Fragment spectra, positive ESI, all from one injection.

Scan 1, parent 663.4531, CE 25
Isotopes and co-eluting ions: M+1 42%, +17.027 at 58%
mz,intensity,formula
439.2027,21,C26H32O4P+
495.2650,100,C30H40O4P+ (C12H24 lost)
551.3273,73,C34H48O4P+ (C8H16 lost)
607.3904,43,C38H56O4P+ (C4H8 lost)
663.4528,10,C42H64O4P+ (precursor)
Annotation: [M+H]+, C42H63O4P, CC(C)(C)c1ccc(OP(=O)(Oc2ccc(C(C)(C)C)cc2C(C)(C)C)Oc2ccc(C(C)(C)C)cc2C(C)(C)C)c(C(C)(C)C)c1, Tris(2,4-di-tert-butylphenyl)phosphate [level 2]. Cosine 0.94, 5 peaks. Eluted at 22.8 min.

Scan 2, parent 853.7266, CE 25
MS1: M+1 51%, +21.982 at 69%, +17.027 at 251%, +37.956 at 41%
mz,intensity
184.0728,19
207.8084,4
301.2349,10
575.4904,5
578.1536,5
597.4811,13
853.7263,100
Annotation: No annotation. Eluted at 22.7 min.

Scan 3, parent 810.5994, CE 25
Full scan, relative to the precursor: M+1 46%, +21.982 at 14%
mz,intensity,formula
86.0968,5,C5H12N+
184.0731,100,C5H15NO4P+
810.5914,5,
Annotation: Lipid: PC 38:4 (C46H84NO8P, [M+H]+). Only the total of carbons and double bonds is known. Eluted at 22.7 min.

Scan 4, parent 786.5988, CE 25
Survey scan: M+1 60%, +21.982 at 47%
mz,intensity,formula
184.0730,100,C5H15NO4P+
786.6019,6,C44H85NO8P+ (precursor)
Annotation: Lipid: PC 36:2 (C44H84NO8P, [M+H]+). Eluted at 22.7 min.

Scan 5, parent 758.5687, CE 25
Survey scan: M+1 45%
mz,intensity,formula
184.0729,100,C5H15NO4P+
758.5705,6,C42H81NO8P+ (precursor)
Annotation: Lipid PC 34:2 (C42H80NO8P, [M+H]+); chains and positions are not fixed. Eluted at 22.7 min.

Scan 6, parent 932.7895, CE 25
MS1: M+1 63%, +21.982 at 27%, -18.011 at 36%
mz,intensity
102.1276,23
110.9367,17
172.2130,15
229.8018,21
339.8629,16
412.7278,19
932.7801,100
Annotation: Unassigned. Eluted at 22.7 min.

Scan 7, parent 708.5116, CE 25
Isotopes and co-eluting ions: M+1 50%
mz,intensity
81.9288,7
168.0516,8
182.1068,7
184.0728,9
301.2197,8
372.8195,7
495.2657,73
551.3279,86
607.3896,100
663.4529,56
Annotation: Not annotated. Eluted at 22.7 min.

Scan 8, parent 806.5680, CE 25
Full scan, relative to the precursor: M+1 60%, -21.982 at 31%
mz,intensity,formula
86.0968,4,C5H12N+
184.0731,100,C5H15NO4P+
806.5709,6,C46H81NO8P+ (precursor)
Annotation: Lipid PC 38:6 (C46H80NO8P, [M+H]+); chains and positions are not fixed. Eluted at 22.8 min.

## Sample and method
Sample origin: Mus musculus
Acquired on: Thermo Q Exactive Plus Orbitrap
Study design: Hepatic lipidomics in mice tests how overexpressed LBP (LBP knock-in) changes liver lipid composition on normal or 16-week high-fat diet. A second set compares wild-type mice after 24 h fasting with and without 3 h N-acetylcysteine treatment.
Sample metadata: method: positive mode, reversed phase C18; material: liver; genotype: wild type; treatment: 24 h fasting, no NAC; chromatography: Reversed phase; ACQUITY UPLC CSH C18 (100 x 2.1mm,1.7um)
Data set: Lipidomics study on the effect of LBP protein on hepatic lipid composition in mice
